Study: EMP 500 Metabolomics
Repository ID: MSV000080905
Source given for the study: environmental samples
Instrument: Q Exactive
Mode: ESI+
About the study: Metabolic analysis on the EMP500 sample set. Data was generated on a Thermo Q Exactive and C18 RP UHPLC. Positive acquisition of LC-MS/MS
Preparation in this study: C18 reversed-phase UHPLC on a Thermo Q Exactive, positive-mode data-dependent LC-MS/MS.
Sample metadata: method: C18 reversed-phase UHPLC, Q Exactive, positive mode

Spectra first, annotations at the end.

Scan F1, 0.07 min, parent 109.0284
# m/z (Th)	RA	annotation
53.039	91	C4H5+ (loss of C2O2)
81.034	1000	C5H5O+ (loss of CO)
82.037	33
86.006	30
87.004	256
96.009	20
109.028	340	C6H5O2+ (precursor)
Scan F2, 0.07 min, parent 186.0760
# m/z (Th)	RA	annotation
55.935	145
57.034	48	C3H5O+
73.945	24
84.044	38
84.960	48
85.028	1000	C4H5O2+
86.032	24
90.948	73
98.060	24
99.044	29
105.935	85
113.964	33
114.055	534	C5H8NO2+ (loss of C3H4O2)
118.942	33
119.975	47
123.945	111
126.055	191	C6H8NO2+ (loss of C2H4O2)
127.039	55	C6H7O3+ (loss of C2H5NO)
128.951	108
135.945	54
136.953	37
145.049	35
146.961	68
153.956	39
163.940	196
168.065	23
181.951	105
186.076	274	C8H12NO4+ (precursor)
Scan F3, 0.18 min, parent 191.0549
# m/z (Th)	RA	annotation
53.039	20
55.019	57	C3H3O+
57.034	35
69.034	168	C4H5O+
71.049	85	C4H7O+
73.029	89	C3H5O2+
81.034	135	C5H5O+
85.028	148	C4H5O2+
87.044	50	C4H7O2+
97.028	1000	C5H5O2+ (loss of C2H6O4)
99.044	286	C5H7O2+ (loss of C2H4O4)
109.028	155	C6H5O2+ (loss of CH6O4)
116.966	65
118.087	33
125.023	132	C6H5O3+ (loss of CH6O3)
127.039	318	C6H7O3+ (loss of CH2O2 + H2O)
131.930	59
132.890	35
139.982	87
149.941	128
163.028	70
167.977	178
168.941	37
173.045	48
Scan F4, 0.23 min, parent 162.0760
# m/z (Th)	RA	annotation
56.050	24
57.034	42	C3H5O+
60.045	145	C2H6NO+
60.081	684	C3H10N+
61.029	24
69.034	87	C4H5O+ (loss of C2H7NO3)
72.045	299	C3H6NO+ (loss of C3H6O3)
73.029	25
84.044	169	C4H6NO+ (loss of C2H6O3)
84.960	66
85.028	378	C4H5O2+ (loss of C2H7NO2)
96.044	62	C5H6NO+ (loss of CH6O3)
97.028	164	C5H5O2+ (loss of CH7NO2)
98.060	54	C5H8NO+ (loss of CH2O2 + H2O)
99.044	31
102.091	233
103.039	1000	C4H7O3+ (loss of C2H5NO)
114.055	80	C5H8NO2+ (loss of CH4O2)
115.039	39
117.055	26
126.055	58	C6H8NO2+ (loss of 2 H2O)
127.039	60	C6H7O3+ (loss of H2O + NH3)
144.065	133	C6H10NO3+ (loss of H2O)
162.076	244	C6H12NO4+ (precursor)
Scan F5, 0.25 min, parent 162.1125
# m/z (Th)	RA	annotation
57.034	9
60.045	11
60.081	215	C3H10N+
61.029	6
69.034	12	C4H5O+ (loss of C3H11NO2)
70.065	21	C4H8N+ (loss of C3H8O3)
72.045	19	C3H6NO+ (loss of C4H10O2)
84.044	23	C4H6NO+ (loss of C3H10O2)
85.028	81	C4H5O2+ (loss of C3H11NO)
97.028	15
98.060	6
102.091	68	C5H12NO+ (loss of C2H4O2)
103.039	269	C4H7O3+ (loss of C3H9N)
104.042	7
114.055	8
116.071	6
127.039	7
144.066	12
162.112	1000	C7H16NO3+ (precursor)
Scan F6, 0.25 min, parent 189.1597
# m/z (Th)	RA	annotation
60.081	428	C3H10N+ protonated trimethylamine
70.065	26
72.081	108
84.081	1000	C5H10N+
85.084	27
86.060	42
86.096	34	C5H12N+
100.076	46
126.091	50
129.102	23
130.086	942	C6H12NO2+ (loss of C3H9N)
131.090	26
132.065	64
143.118	22
144.138	45	C8H18NO+ (loss of CH3NO)
189.160	505	C9H21N2O2+ (precursor)
Scan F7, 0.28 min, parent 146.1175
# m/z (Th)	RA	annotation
60.081	419	C3H10N+ (loss of C4H6O2)
84.081	110	C5H10N+ (loss of C2H6O2)
86.060	36
87.044	981	C4H7O2+ (loss of C3H9N)
88.047	23
130.086	41	C6H12NO2+ (loss of CH4)
146.118	1000	C7H16NO2+ (precursor)
Scan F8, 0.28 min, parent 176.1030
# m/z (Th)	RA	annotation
60.045	83
60.056	67
70.065	737	C4H8N+
71.049	21
71.069	20
72.081	30
86.060	107	C4H8NO+ (loss of C2H6N2O2)
97.076	21	C5H9N2+ (loss of CH5NO3)
100.076	40
113.071	726	C5H9N2O+ (loss of CH5NO2)
114.055	135	C5H8NO2+ (loss of CH6N2O)
115.087	233	C5H11N2O+ (loss of CH3NO2)
116.071	180	C5H10NO2+ (piece *CCCC(N)C(=O)O)
130.097	60	C5H12N3O+ (loss of CH2O2)
141.066	31	C6H9N2O2+ (loss of H2O + NH3)
149.012	28
159.076	1000	C6H11N2O3+ (loss of NH3)
160.080	34
176.103	72	C6H14N3O3+ (precursor)
Scan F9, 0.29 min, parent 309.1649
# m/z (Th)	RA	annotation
81.034	181	C5H5O+
82.065	103	C5H8N+
84.081	1000	C5H10N+
85.028	47	C4H5O2+
86.096	75	C5H12N+
96.044	105	C5H6NO+
97.028	54
110.060	162	C6H8NO+
111.044	76	C6H7O2+
126.055	51	C6H8NO2+
128.071	937	C6H10NO2+
130.050	54
130.086	459	C6H12NO2+ (piece *CCCCC(N)C(=O)O)
142.086	55
144.066	155	C6H10NO3+
147.113	147	C6H15N2O2+ (piece *NCCCCC(N)C(=O)O)
159.113	60	C7H15N2O2+ (piece *CNCCCCC(N)C(=O)O)
164.107	69	C10H14NO+
212.128	56	C11H18NO3+ (loss of CH7NO4)
225.123	883	C11H17N2O3+ (loss of CH8O4)
226.127	52
237.087	61
255.134	81	C12H19N2O4+ (loss of 3 H2O)
256.117	58	C12H18NO5+ (loss of 2 H2O + NH3)
273.144	491	C12H21N2O5+ (loss of 2 H2O)
291.154	295	C12H23N2O6+ (loss of H2O)
292.103	49
309.165	485	C12H25N2O7+ (precursor)
Scan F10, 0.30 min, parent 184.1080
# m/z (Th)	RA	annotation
57.034	31
58.066	358	C3H8N+
60.081	32
69.034	97	C4H5O+
73.029	83	C3H5O2+
83.049	34
84.960	30
85.028	57	C4H5O2+ (loss of C4H9N3)
86.096	143	C5H12N+ (loss of C3H2N2O2)
95.060	148	C5H7N2+ (loss of C3H7NO2)
104.107	96
108.044	31
111.044	32
114.066	40	C4H8N3O+ (loss of C4H6O)
119.018	30
123.044	28
124.047	39
125.000	94
126.055	40	C6H8NO2+ (loss of C2H6N2)
137.079	98
138.103	1000	C7H12N3+ (loss of CH2O2)
139.106	35
140.118	37
142.025	37
166.050	43
166.086	28
166.098	32
184.109	260	C8H14N3O2+ (precursor)
Scan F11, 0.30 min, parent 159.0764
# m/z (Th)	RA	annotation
55.055	57	C4H7+
60.081	155	C3H10N+ (loss of C3HNO3)
70.065	1000	C4H8N+ (loss of C2H3NO3)
71.049	40	C4H7O+ (loss of C2H4N2O2)
72.081	38
74.024	29
83.049	30
84.960	42
86.060	75	C4H8NO+ (loss of C2H3NO2)
88.039	47	C3H6NO2+ (loss of C3H5NO)
88.076	65	C4H10NO+ (loss of C2HNO2)
98.060	25
98.096	28
98.975	27
100.076	58	C5H10NO+ (loss of CHNO2)
101.060	229	C5H9O2+ (loss of CH2N2O)
102.055	71	C4H8NO2+ (loss of C2H3NO)
112.112	31
113.071	690	C5H9N2O+ (loss of CH2O2)
113.964	91
114.055	184	C5H8NO2+ (loss of CH3NO)
114.091	56
115.087	76	C5H11N2O+ (loss of CO2)
116.070	45	C5H10NO2+ (loss of HNCO)
131.974	36
140.107	72
141.091	42
159.076	179	C6H11N2O3+ (precursor)
Scan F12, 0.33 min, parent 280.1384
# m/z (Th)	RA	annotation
69.034	35
72.081	214	C4H10N+
84.081	89	C5H10N+
85.028	45	C4H5O2+
86.096	26
97.028	64	C5H5O2+
99.044	23
102.091	48	C5H12NO+
114.091	28
118.086	237	C5H12NO2+
127.039	81	C6H7O3+
130.086	174	C6H12NO2+
143.058	36
150.091	40
161.068	32
169.036	467
174.969	31
186.969	34
196.097	75	C10H14NO3+ (loss of CH8O4)
198.112	116	C10H16NO3+ (loss of CH6O4)
216.123	509	C10H18NO4+ (loss of CH2O2 + H2O)
234.134	114	C10H20NO5+ (loss of CH2O2)
243.004	24
244.118	455	C11H18NO5+ (loss of 2 H2O)
245.121	23
262.128	1000	C11H20NO6+ (loss of H2O)
263.131	51
280.139	53	C11H22NO7+ (precursor)
Scan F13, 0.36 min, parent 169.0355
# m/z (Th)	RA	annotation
55.030	9
70.040	16
96.019	6	C3H2N3O+ (loss of C2H3NO2)
98.035	27	C3H4N3O+ (loss of C2HNO2)
99.019	16	C3H3N2O2+ (loss of C2H2N2O)
126.030	167	C4H4N3O2+ (loss of HNCO)
141.041	235	C4H5N4O2+ (loss of CO)
142.046	5
144.041	8
152.009	90
169.036	1000	C5H5N4O3+ (precursor)
Scan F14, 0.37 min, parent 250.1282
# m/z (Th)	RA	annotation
69.034	54	C4H5O+
70.065	114	C4H8N+
72.081	179	C4H10N+
73.029	83	C3H5O2+
84.045	44	C4H6NO+
84.081	60	C5H10N+
85.028	167	C4H5O2+
86.096	41	C5H12N+
87.044	42	C4H7O2+
88.076	1000	C4H10NO+
97.029	75	C5H5O2+
99.044	39
118.086	65	C5H12NO2+
124.076	44	C7H10NO+
127.039	121	C6H7O3+
130.086	48	C6H12NO2+
131.058	53
145.049	47	C6H9O4+
154.087	39
168.102	107	C9H14NO2+ (loss of CH6O4)
169.036	45
186.112	688	C9H16NO3+ (loss of CH2O2 + H2O)
196.097	51	C10H14NO3+ (loss of 3 H2O)
204.123	201	C9H18NO4+ (loss of CH2O2)
214.107	265	C10H16NO4+ (loss of 2 H2O)
215.094	44
232.118	787	C10H18NO5+ (loss of H2O)
250.129	94	C10H20NO6+ (precursor)
Scan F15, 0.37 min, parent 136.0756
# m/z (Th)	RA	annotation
56.965	52
73.029	41
79.054	25
81.070	33
87.100	64
91.054	1000	C7H7+ (loss of CH3NO)
92.057	38
94.041	30
95.049	31
107.049	44	C7H7O+ (loss of CH3N)
108.081	26
109.065	54	C7H9O+ (loss of HCN)
113.019	36
118.065	40	C8H8N+ (loss of H2O)
119.049	631	C8H7O+ (loss of NH3)
120.052	25
122.019	63
122.036	56
136.076	820	C8H10NO+ (precursor)
Scan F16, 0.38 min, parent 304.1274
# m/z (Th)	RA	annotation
72.081	47	C4H10N+
83.061	25
86.096	63	C5H12N+
96.068	51
97.076	23
107.049	129	C7H7O+
109.076	611	C6H9N2+
124.087	995	C6H10N3+
125.090	24
126.103	197	C6H12N3+
129.102	25
130.050	34
132.102	26
142.086	26
143.118	28
148.060	46	C5H10NO4+
153.066	108	C7H9N2O2+
170.092	721	C7H12N3O2+
171.096	25
258.123	193	C14H16N3O2+ (loss of CH2O2)
260.139	86	C14H18N3O2+ (loss of CO2)
286.118	53	C15H16N3O3+ (loss of H2O)
304.128	1000	C15H18N3O4+ (precursor)
Scan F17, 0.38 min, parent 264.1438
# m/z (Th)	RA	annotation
85.029	36	C4H5O2+
86.096	272	C5H12N+
87.031	48
87.044	24	C4H7O2+
88.039	45	C3H6NO2+
98.096	48	C6H12N+
114.055	24	C5H8NO2+
115.039	24
128.107	42	C7H14NO+
131.058	164
132.102	84	C6H14NO2+
144.102	33	C7H14NO2+
154.050	21
164.107	34	C10H14NO+
182.118	146	C10H16NO2+ (loss of CH6O4)
190.071	37	C7H12NO5+ (loss of C4H10O)
200.128	1000	C10H18NO3+ (loss of CH2O2 + H2O)
201.131	56
210.112	29	C11H16NO3+ (loss of 3 H2O)
218.139	257	C10H20NO4+ (loss of CH2O2)
228.123	357	C11H18NO4+ (loss of 2 H2O)
229.126	20
246.133	797	C11H20NO5+ (loss of H2O)
247.137	54
264.144	32	C11H22NO6+ (precursor)
Scan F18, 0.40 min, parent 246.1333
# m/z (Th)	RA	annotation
69.070	39
70.065	64	C4H8N+
72.081	102	C4H10N+
84.045	42	C4H6NO+
86.060	54	C4H8NO+
86.096	436	C5H12N+
87.032	90
88.039	64	C3H6NO2+
98.096	66	C6H12N+
99.044	52	C5H7O2+
100.076	55	C5H10NO+
114.055	84	C5H8NO2+
118.086	46	C5H12NO2+
128.071	112	C6H10NO2+
129.102	55
131.058	238
132.029	136	C4H6NO4+
132.066	142	C5H10NO3+
132.102	64	C6H14NO2+
142.086	119	C7H12NO2+
174.076	88	C7H12NO4+ (loss of C4H8O)
182.117	160	C10H16NO2+ (loss of CH2O2 + H2O)
183.112	63
188.092	131	C8H14NO4+ (loss of C3H6O)
200.128	1000	C10H18NO3+ (loss of CH2O2)
218.139	116	C10H20NO4+ (loss of CO)
228.123	305	C11H18NO4+ (loss of H2O)
246.132	380	C11H20NO5+ (precursor)
Scan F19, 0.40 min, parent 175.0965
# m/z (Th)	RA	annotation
55.055	64	C4H7+
57.034	71	C3H5O+
59.050	98	C3H7O+
69.034	86	C4H5O+
69.070	115	C5H9+
70.065	105
71.049	71	C4H7O+
72.081	279
83.086	84	C6H11+ (loss of C2H4O4)
85.065	107	C5H9O+ (loss of C3H6O3)
87.044	1000	C4H7O2+ (loss of C4H8O2)
88.039	97
93.070	102	C7H9+ (loss of CH6O4)
97.065	422	C6H9O+ (loss of C2H6O3)
101.023	90	C4H5O3+ (loss of C4H10O)
101.060	136	C5H9O2+ (loss of C3H6O2)
111.080	373	C7H11O+ (loss of CH2O2 + H2O)
115.075	403	C6H11O2+ (loss of C2H4O2)
118.086	174
128.107	87
129.055	125	C6H9O3+ (loss of C2H6O)
129.091	126	C7H13O2+ (loss of CH2O2)
129.102	210
130.086	85
139.075	448	C8H11O2+ (loss of 2 H2O)
151.938	94
156.102	69
157.086	197	C8H13O3+ (loss of H2O)
Scan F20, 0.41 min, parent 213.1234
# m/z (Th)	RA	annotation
70.065	1000	C4H8N+
88.076	45	C4H10NO+
89.060	70	C4H9O2+
99.044	53	C5H7O2+
112.087	388
113.964	51
116.071	156	C5H10NO2+ (loss of C5H7NO)
125.060	69	C7H9O2+ (loss of C3H8N2O)
125.071	93	C6H9N2O+ (loss of C4H8O2)
135.091	84	C8H11N2+ (loss of C2H6O3)
139.086	165	C7H11N2O+ (loss of C3H6O2)
153.054	53	C8H9O3+ (loss of C2H8N2)
153.102	60	C8H13N2O+ (loss of C2H4O2)
166.086	46	C9H12NO2+ (loss of CH5NO)
167.071	52	C9H11O3+ (loss of CH6N2)
172.941	49
173.012	156
177.102	135	C10H13N2O+ (loss of 2 H2O)
190.953	54
191.023	111
194.081	69
194.118	81
194.153	47
195.077	159
195.113	240	C10H15N2O2+ (loss of H2O)
195.149	63
196.133	62
213.123	469	C10H17N2O3+ (precursor)
Scan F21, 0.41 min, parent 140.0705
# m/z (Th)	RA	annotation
55.018	32	C3H3O+ (loss of C4H7NO)
55.055	23	C4H7+ (loss of C3H3NO2)
56.965	61
67.055	59	C5H7+ (loss of C2H3NO2)
69.034	27	C4H5O+ (loss of C3H5NO)
69.070	35	C5H9+ (loss of C2HNO2)
71.049	34	C4H7O+ (loss of C3H3NO)
79.054	25	C6H7+ (loss of CH3NO2)
81.034	56	C5H5O+ (loss of C2H5NO)
81.070	28	C6H9+ (loss of CHNO2)
83.049	19	C5H7O+ (loss of C2H3NO)
85.028	25	C4H5O2+ (loss of C3H5N)
93.070	45
94.065	22	C6H8N+ (loss of CH2O2)
95.049	106	C6H7O+ (loss of CH3NO)
95.086	79
97.028	21	C5H5O2+ (loss of C2H5N)
97.065	127	C6H9O+ (loss of HNCO)
99.044	22	C5H7O2+ (loss of C2H3N)
109.028	289	C6H5O2+ (loss of CH5N)
111.080	24
112.039	39	C5H6NO2+ (loss of C2H4)
112.076	29	C6H10NO+ (loss of CO)
116.972	18
122.060	79	C7H8NO+ (loss of H2O)
123.081	29
125.023	23
140.071	1000	C7H10NO2+ (precursor)
Scan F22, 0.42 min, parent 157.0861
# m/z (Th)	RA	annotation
55.018	136	C3H3O+
55.055	129	C4H7+
56.965	81
67.055	96	C5H7+ (loss of C3H6O3)
69.034	137	C4H5O+ (loss of C4H8O2)
69.070	284	C5H9+ (loss of C3H4O3)
70.065	83
71.049	139	C4H7O+ (loss of C4H6O2)
83.049	179	C5H7O+ (loss of C3H6O2)
83.086	105	C6H11+ (loss of C2H2O3)
93.070	205	C7H9+ (loss of CH2O2 + H2O)
95.049	88	C6H7O+ (loss of C2H6O2)
97.008	116
97.028	793	C5H5O2+ (loss of C3H8O)
97.065	1000	C6H9O+ (loss of C2H4O2)
99.044	135	C5H7O2+ (loss of C3H6O)
106.992	132
111.044	193	C6H7O2+ (loss of C2H6O)
111.080	914	C7H11O+ (loss of CH2O2)
115.075	249	C6H11O2+ (loss of C2H2O)
115.087	103
125.003	354
125.023	274
139.039	100
139.075	708	C8H11O2+ (loss of H2O)
140.070	88
140.107	81
157.086	154	C8H13O3+ (precursor)

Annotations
F1 (109.0284): Composition C6H5O2+; not identified further.
Structure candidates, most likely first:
1,4-benzoquinone, O=C1C=CC(=O)C=C1 as [M+H]+ 27%
5-Hydroxymethyl-2-furancarboxaldehyde, O=Cc1ccc(CO)o1 as [M+H-H2O]+ 10%
1,2-Benzoquinone, O=C1C=CC=CC1=O as [M+H]+ 6%
other 57%
F2 (186.0760): Composition C8H12NO4+; not identified further.
F3 (191.0549): Composition C7H11O6+; not identified further.
F4 (162.0760): Composition C6H12NO4+; not identified further.
F5 (162.1125): Composition C7H16NO3+; not identified further.
F6 (189.1597): Neutral formula C9H20N2O2 ([M+H]+); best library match Nepsilon,nepsilon,nepsilon-trimethyllysine, SMILES C[N+](C)(C)CCCCC(N)C(=O)[O-]. Compound class: Organic acids and derivatives / Carboxylic acids and derivatives.
F7 (146.1175): Composition C7H16NO2+; not identified further.
F8 (176.1030): C6H13N3O3, seen as [M+H]+. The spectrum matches Citrulline, NC(=O)NCCCC(N)C(=O)O (MSI level 2). Compound class: Carboxylic acids and derivatives.
F9 (309.1649): fructosyl-lysine, C12H24N2O7, [M+H]+, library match (level 2). SMILES C(CCC(N)C(=O)O)CNCC(=O)C(O)C(O)C(O)CO No standard was run, so an isomer is possible.
F10 (184.1080): Ion C8H14N3O2+, likely [M+H]+ of C8H13N3O2; structure open. Class: Carboxylic acids and derivatives.
Structure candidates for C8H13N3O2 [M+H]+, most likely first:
2-(dimethylamino)-3-(1H-imidazol-5-yl)propanoic acid, CN(C)C(Cc1cnc[nH]1)C(=O)O 8%
2-(ethylamino)-3-(1H-imidazol-5-yl)propanoic acid, CCNC(Cc1cnc[nH]1)C(=O)O 5%
other 87%
F11 (159.0764): Composition C6H11N2O3+; not identified further. Class: Carboxylic acids and derivatives.
F12 (280.1384): Ion C11H22NO7+, likely [M+H]+ of C11H21NO7; structure open. Class: Carboxylic acids and derivatives.
Structure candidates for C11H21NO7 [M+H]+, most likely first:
N-(1-Deoxy-1-fructosyl)valine, CC(C)C(NCC1(O)OC(CO)C(O)C1O)C(=O)O 15%
CC(C)C(NCC(=O)C(O)C(O)C(O)CO)C(=O)O 8%
N-(1-deoxy-fructopyranos-1-yl)-valine betaine, CC(C)C(NCC1(O)OCC(O)C(O)C1O)C(=O)O 7%
other 70%
F13 (169.0355): Neutral formula C5H4N4O3 ([M+H]+); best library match Uric acid, SMILES c12[nH]c(=O)[nH]c(=O)c1[nH]c(=O)[nH]2.
F14 (250.1282): Ion C10H20NO6+, likely [M+H]+ of C10H19NO6; structure open. Class: Carboxylic acids and derivatives.
Structure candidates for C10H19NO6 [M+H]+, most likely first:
CC(C)C(NCC1(O)OCC(O)C1O)C(=O)O (in silico) 14%
CC(C)C(NCC(=O)C(O)C(O)CO)C(=O)O 13%
O=C(O)CCCCNCC1(O)OCC(O)C1O 4%
other 69%
F15 (136.0756): Composition C8H10NO+; not identified further.
F16 (304.1274): Ion C15H18N3O4+, likely [M+H]+ of C15H17N3O4; structure open. Class: Carboxylic acids and derivatives.
Structure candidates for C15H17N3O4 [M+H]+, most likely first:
Cn1cncc1CC(NC(=O)Cc1ccc(O)cc1)C(=O)O (in silico) 19%
other 81%
F17 (264.1438): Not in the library, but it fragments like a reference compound (CC(C)CC(NC(C=O)C(O)C(O)C(O)CO)C(=O)O) offset by -30.0106 = -CH2O. That gives C11H21NO6 ([M+H]+). The scaffold is a hypothesis.
F18 (246.1333): Composition C11H20NO5+; not identified further. Class: Carboxylic acids and derivatives. Possibly an in-source product of F17.
F19 (175.0965): Precursor ion composition C8H15O4+; no structure assigned.
F20 (213.1234): Composition C10H17N2O3+; not identified further. Class: Carboxylic acids and derivatives.
F21 (140.0705): Composition C7H10NO2+; not identified further.
F22 (157.0861): Composition C8H13O3+; not identified further.
